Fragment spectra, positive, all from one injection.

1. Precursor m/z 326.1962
Mz:82.0654; height:74; assignment:C5H8N+,
Mz:84.0446; height:421; assignment:C4H6NO+,
Mz:93.0701; height:370; assignment:C7H9+,
Mz:95.0857; height:44; assignment:C7H11+,
Mz:102.0551; height:50; assignment:C4H8NO2+,
Mz:107.0857; height:198; assignment:C8H11+,
Mz:110.0602; height:65; assignment:C6H8NO+,
Mz:111.0805; height:41; assignment:C7H11O+,
Mz:114.0552; height:60; assignment:C5H8NO2+,
Mz:119.0857; height:51; assignment:C9H11+,
Mz:128.0707; height:247; assignment:C6H10NO2+,
Mz:135.1170; height:193; assignment:C10H15+,
Mz:142.0499; height:42; assignment:C6H8NO3+,
Mz:156.0657; height:397; assignment:C7H10NO3+,
Mz:160.0607; height:64; assignment:C6H10NO4+,
Mz:174.0764; height:999; assignment:C7H12NO4+,
Mz:188.0920; height:135; assignment:C8H14NO4+,
Mz:224.0922; height:69; assignment:C11H14NO4+,
Mz:240.1236; height:36,
Mz:252.1238; height:60; assignment:C13H18NO4+ loss of C4H10O,
Mz:308.1860; height:756; assignment:C17H26NO4+ loss of H2O,
Mz:326.1967; height:524; assignment:C17H28NO5+ (precursor)
Composition C17H28NO5+; not identified further. Likely class: Carboxylic acids and derivatives. Confidence 0.97. Eluted at 3.6 min.

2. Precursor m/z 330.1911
Mz:81.0701; height:27,
Mz:84.0446; height:260; assignment:C4H6NO+,
Mz:93.0701; height:48; assignment:C7H9+,
Mz:96.0445; height:33,
Mz:102.0551; height:37,
Mz:114.0551; height:539; assignment:C5H8NO2+,
Mz:123.1170; height:23,
Mz:130.0500; height:42,
Mz:133.1015; height:20,
Mz:142.0501; height:365; assignment:C6H8NO3+,
Mz:148.0607; height:58; assignment:C5H10NO4+,
Mz:151.1120; height:54; assignment:C10H15O+,
Mz:160.0607; height:999; assignment:C6H10NO4+,
Mz:298.1654; height:157; assignment:C15H24NO5+ loss of CH4O,
Mz:330.1915; height:182; assignment:C16H28NO6+ (precursor)
Ion C16H28NO6+, likely [M+H]+ of C16H27NO6; structure open. Likely class: Carboxylic acids and derivatives. Confidence 0.95. Eluted at 3.5 min.

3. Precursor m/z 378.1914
Mz:85.0286; height:94; assignment:C4H5O2+,
Mz:107.0856; height:26,
Mz:122.0601; height:23,
Mz:124.0758; height:40; assignment:C7H10NO+,
Mz:148.0759; height:40,
Mz:160.0759; height:171; assignment:C10H10NO+,
Mz:161.0838; height:102; assignment:C10H11NO+•,
Mz:162.0916; height:87; assignment:C10H12NO+,
Mz:174.0915; height:120; assignment:C11H12NO+,
Mz:187.1126; height:31,
Mz:188.1072; height:46; assignment:C12H14NO+,
Mz:206.0814; height:24,
Mz:230.1543; height:327; assignment:C15H20NO+,
Mz:248.1648; height:25,
Mz:278.1026; height:43; assignment:C14H16NO5+,
Mz:291.1104; height:92,
Mz:360.1810; height:999; assignment:C20H26NO5+ loss of H2O,
Mz:378.1916; height:972; assignment:C20H28NO6+ (precursor)
Ion C20H28NO6+, likely [M+H]+ of C20H27NO6; structure open. Confidence 0.75. Eluted at 3.4 min.

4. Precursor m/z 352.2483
Mz:81.0701; height:39; assignment:C6H9+,
Mz:84.0445; height:118; assignment:C4H6NO+,
Mz:86.0603; height:73; assignment:C4H8NO+,
Mz:93.0699; height:81; assignment:C7H9+,
Mz:104.0706; height:160; assignment:C4H10NO2+,
Mz:105.0700; height:56; assignment:C8H9+,
Mz:107.0855; height:59; assignment:C8H11+,
Mz:109.1013; height:45; assignment:C8H13+,
Mz:114.0551; height:152; assignment:C5H8NO2+,
Mz:121.1016; height:37; assignment:C9H13+,
Mz:133.1011; height:104; assignment:C10H13+,
Mz:142.0498; height:155; assignment:C6H8NO3+,
Mz:151.1118; height:52; assignment:C10H15O+,
Mz:155.9739; height:42,
Mz:160.0604; height:286; assignment:C6H10NO4+,
Mz:280.1533; height:36,
Mz:288.1370; height:48,
Mz:298.1654; height:46,
Mz:334.0735; height:49,
Mz:334.1409; height:163,
Mz:334.2373; height:77; assignment:C20H32NO3+ loss of H2O,
Mz:352.2486; height:999; assignment:C20H34NO4+ (precursor)
Composition C20H34NO4+; not identified further. Confidence 0.98. Eluted at 3.6 min.

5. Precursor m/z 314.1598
Mz:75.0444; height:137; assignment:C3H7O2+,
Mz:81.0702; height:44; assignment:C6H9+,
Mz:84.0446; height:283; assignment:C4H6NO+,
Mz:91.0543; height:50; assignment:C7H7+,
Mz:93.0701; height:634; assignment:C7H9+,
Mz:102.0551; height:199; assignment:C4H8NO2+,
Mz:107.0858; height:38; assignment:C8H11+,
Mz:109.0650; height:37,
Mz:111.0809; height:84; assignment:C7H11O+,
Mz:114.0553; height:78,
Mz:121.1014; height:470; assignment:C9H13+,
Mz:130.0501; height:432,
Mz:131.0856; height:44; assignment:C10H11+,
Mz:139.1116; height:37; assignment:C9H15O+,
Mz:142.0501; height:142,
Mz:148.0606; height:999; assignment:C5H10NO4+ (*NC(CCC(=O)O)C(=O)O),
Mz:149.0962; height:107; assignment:C10H13O+,
Mz:160.0608; height:91,
Mz:167.1070; height:43; assignment:C10H15O2+ (*CC=C(C)CCC=C(C)C(=O)O),
Mz:282.1703; height:55,
Mz:296.1510; height:66,
Mz:314.1602; height:169; assignment:C15H24NO6+ (precursor)
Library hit: CC(=CCNC(CCC(=O)O)C(=O)O)CCC=C(C)C(=O)O; C15H23NO6; [M+H]+. Eluted at 3.6 min.

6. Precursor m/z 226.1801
Mz:79.0545; height:111; assignment:C6H7+,
Mz:81.0701; height:119; assignment:C6H9+,
Mz:83.0494; height:37,
Mz:86.0600; height:48; assignment:C4H8NO+,
Mz:91.0543; height:87; assignment:C7H7+,
Mz:93.0701; height:835; assignment:C7H9+,
Mz:95.0857; height:536; assignment:C7H11+,
Mz:107.0857; height:999; assignment:C8H11+,
Mz:109.1013; height:49; assignment:C8H13+,
Mz:128.9570; height:37,
Mz:135.1169; height:187; assignment:C10H15+ loss of C3H9NO2,
Mz:226.1802; height:71; assignment:C13H24NO2+ (precursor)
Composition C13H24NO2+; not identified further. Confidence 0.92. Eluted at 3.4 min.

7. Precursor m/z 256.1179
Mz:79.0544; height:21,
Mz:81.0701; height:60; assignment:C6H9+,
Mz:84.0446; height:425; assignment:C4H6NO+,
Mz:85.0651; height:47; assignment:C5H9O+,
Mz:96.0443; height:24,
Mz:97.0650; height:214; assignment:C6H9O+,
Mz:109.0649; height:265; assignment:C7H9O+,
Mz:114.0551; height:571; assignment:C5H8NO2+,
Mz:127.0754; height:83; assignment:C7H11O2+,
Mz:130.0500; height:544,
Mz:133.0860; height:22,
Mz:142.0500; height:999; assignment:C6H8NO3+,
Mz:192.1023; height:118; assignment:C11H14NO2+ loss of CH2O2 + H2O,
Mz:210.1127; height:575; assignment:C11H16NO3+ loss of CH2O2,
Mz:238.1076; height:347; assignment:C12H16NO4+ loss of H2O,
Mz:256.1182; height:605; assignment:C12H18NO5+ (precursor)
Ion C12H18NO5+, likely [M+H]+ of C12H17NO5; structure open. Likely class: Carboxylic acids and derivatives. Confidence 0.88. Eluted at 3.4 min.

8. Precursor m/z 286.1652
Mz:79.0545; height:92; assignment:C6H7+,
Mz:81.0701; height:79; assignment:C6H9+,
Mz:88.0395; height:304; assignment:C3H6NO2+,
Mz:91.0543; height:77; assignment:C7H7+,
Mz:93.0701; height:768; assignment:C7H9+,
Mz:95.0493; height:25,
Mz:95.0857; height:401; assignment:C7H11+,
Mz:105.0700; height:27,
Mz:107.0857; height:905; assignment:C8H11+,
Mz:109.1014; height:38,
Mz:116.0344; height:219; assignment:C4H6NO3+,
Mz:128.0344; height:22,
Mz:134.0449; height:999; assignment:C4H8NO4+,
Mz:135.1170; height:199; assignment:C10H15+,
Mz:146.0450; height:42; assignment:C5H8NO4+,
Mz:286.1653; height:25; assignment:C14H24NO5+ (precursor)
Ion C14H24NO5+, likely [M+H]+ of C14H23NO5; structure open. Confidence 0.94. Eluted at 3.4 min.

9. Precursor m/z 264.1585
Mz:84.0446; height:102; assignment:C4H6NO+,
Mz:93.0700; height:115; assignment:C7H9+,
Mz:107.0857; height:141; assignment:C8H11+,
Mz:114.0552; height:165; assignment:C5H8NO2+,
Mz:130.0500; height:105,
Mz:135.1170; height:999; assignment:C10H15+,
Mz:142.0502; height:223; assignment:C6H8NO3+,
Mz:264.1599; height:231; assignment:C15H22NO3+ (precursor)
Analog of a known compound (CC1=C(CN2CCCC2C(=O)O)C(C)(C)CC=C1); mass difference +13.9793, +O -H2. Likely C15H21NO3, observed as [M+H]+. Reads as CH2 oxidized to a carbonyl. Treat the relationship as a lead only. Eluted at 3.5 min.

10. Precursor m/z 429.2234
Mz:81.0699; height:67; assignment:C6H9+,
Mz:84.0446; height:839; assignment:C4H6NO+,
Mz:86.9675; height:48,
Mz:91.0544; height:39,
Mz:93.0700; height:550; assignment:C7H9+,
Mz:95.0857; height:290; assignment:C7H11+,
Mz:102.0552; height:176; assignment:C4H8NO2+,
Mz:107.0856; height:492; assignment:C8H11+,
Mz:130.0501; height:673,
Mz:135.1170; height:190; assignment:C10H15+,
Mz:148.0606; height:999; assignment:C5H10NO4+,
Mz:167.0816; height:59; assignment:C8H11N2O2+,
Mz:195.0757; height:78,
Mz:213.0863; height:64,
Mz:214.0702; height:78,
Mz:241.0822; height:475; assignment:C10H13N2O5+,
Mz:259.0927; height:726; assignment:C10H15N2O6+,
Mz:260.0777; height:110; assignment:C10H14NO7+,
Mz:277.1031; height:460; assignment:C10H17N2O7+,
Mz:411.2125; height:81; assignment:C20H31N2O7+ loss of H2O,
Mz:429.2259; height:169; assignment:C20H33N2O8+ (precursor)
Best ion formula, uncertain: C20H33N2O8+. Confidence 0.76. Eluted at 3.6 min.

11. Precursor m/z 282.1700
Mz:79.0545; height:139; assignment:C6H7+,
Mz:81.0701; height:39,
Mz:84.0446; height:253; assignment:C4H6NO+,
Mz:91.0544; height:104; assignment:C7H7+,
Mz:93.0700; height:999; assignment:C7H9+,
Mz:95.0493; height:36,
Mz:95.0731; height:30,
Mz:102.0551; height:135; assignment:C4H8NO2+,
Mz:105.0701; height:30,
Mz:107.0857; height:898; assignment:C8H11+,
Mz:109.1014; height:100; assignment:C8H13+,
Mz:114.0551; height:59; assignment:C5H8NO2+,
Mz:130.0501; height:248,
Mz:135.1170; height:416; assignment:C10H15+,
Mz:142.0501; height:40; assignment:C6H8NO3+,
Mz:148.0606; height:296; assignment:C5H10NO4+,
Mz:160.0608; height:58; assignment:C6H10NO4+,
Mz:180.1021; height:28,
Mz:226.1077; height:102; assignment:C11H16NO4+ loss of C4H8,
Mz:282.1703; height:308; assignment:C15H24NO4+ (precursor)
Ion C15H24NO4+, likely [M+H]+ of C15H23NO4; structure open. Confidence 0.79. Eluted at 3.5 min.
Structure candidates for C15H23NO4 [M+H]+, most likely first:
  CC1=C(CNC(CCC(=O)O)C(=O)O)C(C)(C)CC=C1: 0.19
  something else: 0.81

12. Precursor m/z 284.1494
Mz:79.0545; height:36,
Mz:81.0701; height:248; assignment:C6H9+,
Mz:84.0446; height:252; assignment:C4H6NO+,
Mz:88.0395; height:159; assignment:C3H6NO2+,
Mz:91.0542; height:48; assignment:C7H7+,
Mz:93.0701; height:539; assignment:C7H9+,
Mz:95.0490; height:34,
Mz:95.0857; height:93; assignment:C7H11+,
Mz:109.1015; height:67; assignment:C8H13+,
Mz:111.0805; height:30,
Mz:114.0551; height:355; assignment:C5H8NO2+,
Mz:116.0344; height:100; assignment:C4H6NO3+,
Mz:119.0857; height:391; assignment:C9H11+,
Mz:123.1171; height:78; assignment:C9H15+,
Mz:125.0963; height:33,
Mz:130.0501; height:253,
Mz:134.0449; height:430; assignment:C4H8NO4+,
Mz:137.0963; height:999; assignment:C9H13O+,
Mz:142.0501; height:519; assignment:C6H8NO3+,
Mz:248.1283; height:158; assignment:C14H18NO3+ loss of 2 H2O,
Mz:266.1392; height:181; assignment:C14H20NO4+ loss of H2O,
Mz:284.1497; height:362; assignment:C14H22NO5+ (precursor)
Composition C14H22NO5+; not identified further. Likely class: Carboxylic acids and derivatives. Confidence 1.00. Eluted at 3.6 min.

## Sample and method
Acquired on: Q Exactive
Run details: material: 7'-OH-L-NGG; run type: standard; method: Q Exactive
Dataset: 220420 CCEP2107JA EnvMetabOrbi
